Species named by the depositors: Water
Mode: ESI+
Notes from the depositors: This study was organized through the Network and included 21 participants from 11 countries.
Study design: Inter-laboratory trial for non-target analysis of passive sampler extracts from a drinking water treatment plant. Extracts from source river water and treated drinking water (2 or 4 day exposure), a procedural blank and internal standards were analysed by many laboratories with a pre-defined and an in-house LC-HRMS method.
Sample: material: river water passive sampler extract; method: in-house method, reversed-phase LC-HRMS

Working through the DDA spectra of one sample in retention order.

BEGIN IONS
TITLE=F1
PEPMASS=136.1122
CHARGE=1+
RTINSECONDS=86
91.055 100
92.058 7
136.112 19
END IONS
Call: Ion formula C9H14N+; adduct and structure open. Class: Benzene and substituted derivatives. (p = 1.00).
Annotated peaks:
  91.055 = C7H7+
  136.112 = C9H14N+ (precursor)

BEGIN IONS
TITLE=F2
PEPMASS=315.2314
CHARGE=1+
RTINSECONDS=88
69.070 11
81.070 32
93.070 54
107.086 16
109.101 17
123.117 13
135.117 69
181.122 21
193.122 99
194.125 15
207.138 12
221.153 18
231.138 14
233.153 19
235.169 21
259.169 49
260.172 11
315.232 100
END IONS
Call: Likely formula C21H30O2 ([M+H]+, ion C21H31O2+). (p = 0.95).
Ranked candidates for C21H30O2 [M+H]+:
  delta9-Tetrahydrocannabinol, CCCCCc1cc(O)c2c(c1)OC(C)(C)C1CCC(C)=CC21 (0.21)
  Cannabidiol, C=C(C)C1CCC(C)=CC1c1c(O)cc(CCCCC)cc1O (0.19)
  Isotetrahydrocannabinol, C=C(C)C1CCC2(C)CC1c1c(O)cc(CCCCC)cc1O2 (0.04)
  C=C(C)C1CCC=C(C)C1c1c(O)cc(CCCCC)cc1O (0.04)
  CC=CC1CCC(C)=CC1c1c(O)cc(CCCCC)cc1O (0.04)
  something else (0.48)
Annotated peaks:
  69.070 = C5H9+
  81.070 = C6H9+
  93.070 = C7H9+
  107.086 = C8H11+
  109.101 = C8H13+
  123.117 = C9H15+
  135.117 = C10H15+
  181.122 = C11H17O2+
  193.122 = C12H17O2+
  207.138 = C13H19O2+
  221.153 = C14H21O2+
  231.138 = C15H19O2+
  233.153 = C15H21O2+
  235.169 = C15H23O2+
  259.169 = C17H23O2+
  315.232 = C21H31O2+ (precursor)

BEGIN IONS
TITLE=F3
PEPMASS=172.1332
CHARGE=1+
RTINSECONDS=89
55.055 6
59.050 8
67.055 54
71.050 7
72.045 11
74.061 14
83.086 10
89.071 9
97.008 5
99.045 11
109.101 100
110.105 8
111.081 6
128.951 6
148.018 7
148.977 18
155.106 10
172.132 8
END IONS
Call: Ion formula C9H18NO2+; adduct and structure open. (p = 1.00).
Annotated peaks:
  55.055 = C4H7+
  59.050 = C3H7O+
  67.055 = C5H7+
  71.050 = C4H7O+
  83.086 = C6H11+
  99.045 = C5H7O2+
  109.101 = C8H13+
  111.081 = C7H11O+
  155.106 = C9H15O2+
  172.132 = C9H18NO2+ (precursor)

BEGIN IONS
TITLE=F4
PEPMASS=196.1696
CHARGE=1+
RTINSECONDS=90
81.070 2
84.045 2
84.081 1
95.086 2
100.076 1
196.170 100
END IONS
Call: Ion formula C12H22NO+; adduct and structure open. (p = 0.99).
Ranked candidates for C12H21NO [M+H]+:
  N-prop-2-ynylnonanamide, C#CCNC(=O)CCCCCCCC (0.18)
  5-[(E)-oct-1-enyl]pyrrolidin-2-one, CCCCCCC=CC1CCC(=O)N1 (0.06)
  something else (0.76)
Annotated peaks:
  81.070 = C6H9+
  84.045 = C4H6NO+
  84.081 = C5H10N+
  95.086 = C7H11+
  100.076 = C5H10NO+
  196.170 = C12H22NO+ (precursor)

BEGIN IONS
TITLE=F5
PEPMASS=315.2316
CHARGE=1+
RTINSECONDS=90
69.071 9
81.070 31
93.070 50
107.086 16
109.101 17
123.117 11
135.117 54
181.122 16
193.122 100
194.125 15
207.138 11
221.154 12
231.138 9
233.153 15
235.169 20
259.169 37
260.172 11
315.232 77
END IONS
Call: Likely formula C21H30O2 ([M+H]+, ion C21H31O2+). (p = 0.95).
Ranked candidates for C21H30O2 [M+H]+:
  delta9-Tetrahydrocannabinol, CCCCCc1cc(O)c2c(c1)OC(C)(C)C1CCC(C)=CC21 (0.21)
  Cannabidiol, C=C(C)C1CCC(C)=CC1c1c(O)cc(CCCCC)cc1O (0.19)
  Isotetrahydrocannabinol, C=C(C)C1CCC2(C)CC1c1c(O)cc(CCCCC)cc1O2 (0.04)
  C=C(C)C1CCC=C(C)C1c1c(O)cc(CCCCC)cc1O (0.04)
  CC=CC1CCC(C)=CC1c1c(O)cc(CCCCC)cc1O (0.04)
  something else (0.48)
Annotated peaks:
  69.071 = C5H9+
  81.070 = C6H9+
  93.070 = C7H9+
  107.086 = C8H11+
  109.101 = C8H13+
  123.117 = C9H15+
  135.117 = C10H15+
  181.122 = C11H17O2+
  193.122 = C12H17O2+
  207.138 = C13H19O2+
  221.154 = C14H21O2+
  231.138 = C15H19O2+
  233.153 = C15H21O2+
  235.169 = C15H23O2+
  259.169 = C17H23O2+
  315.232 = C21H31O2+ (precursor)

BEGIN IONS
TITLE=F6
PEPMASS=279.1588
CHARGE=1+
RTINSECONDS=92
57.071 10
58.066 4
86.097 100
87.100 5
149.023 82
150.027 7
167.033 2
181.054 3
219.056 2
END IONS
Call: Not annotated.

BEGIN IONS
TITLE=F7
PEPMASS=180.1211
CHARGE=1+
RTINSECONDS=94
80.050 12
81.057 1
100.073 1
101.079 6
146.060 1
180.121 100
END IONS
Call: Not annotated.

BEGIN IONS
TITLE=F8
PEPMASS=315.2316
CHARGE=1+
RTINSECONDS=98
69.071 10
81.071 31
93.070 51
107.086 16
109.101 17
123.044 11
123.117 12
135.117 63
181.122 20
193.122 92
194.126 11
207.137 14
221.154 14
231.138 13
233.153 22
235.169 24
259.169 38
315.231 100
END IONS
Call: Likely formula C21H30O2 ([M+H]+, ion C21H31O2+). (p = 0.95).
Ranked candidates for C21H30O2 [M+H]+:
  delta9-Tetrahydrocannabinol, CCCCCc1cc(O)c2c(c1)OC(C)(C)C1CCC(C)=CC21 (0.21)
  Cannabidiol, C=C(C)C1CCC(C)=CC1c1c(O)cc(CCCCC)cc1O (0.19)
  Isotetrahydrocannabinol, C=C(C)C1CCC2(C)CC1c1c(O)cc(CCCCC)cc1O2 (0.04)
  C=C(C)C1CCC=C(C)C1c1c(O)cc(CCCCC)cc1O (0.04)
  CC=CC1CCC(C)=CC1c1c(O)cc(CCCCC)cc1O (0.04)
  something else (0.48)
Annotated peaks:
  69.071 = C5H9+
  81.071 = C6H9+
  93.070 = C7H9+
  107.086 = C8H11+
  109.101 = C8H13+
  123.044 = C7H7O2+
  123.117 = C9H15+
  135.117 = C10H15+
  181.122 = C11H17O2+
  193.122 = C12H17O2+
  207.137 = C13H19O2+
  221.154 = C14H21O2+
  231.138 = C15H19O2+
  233.153 = C15H21O2+
  235.169 = C15H23O2+
  259.169 = C17H23O2+
  315.231 = C21H31O2+ (precursor)
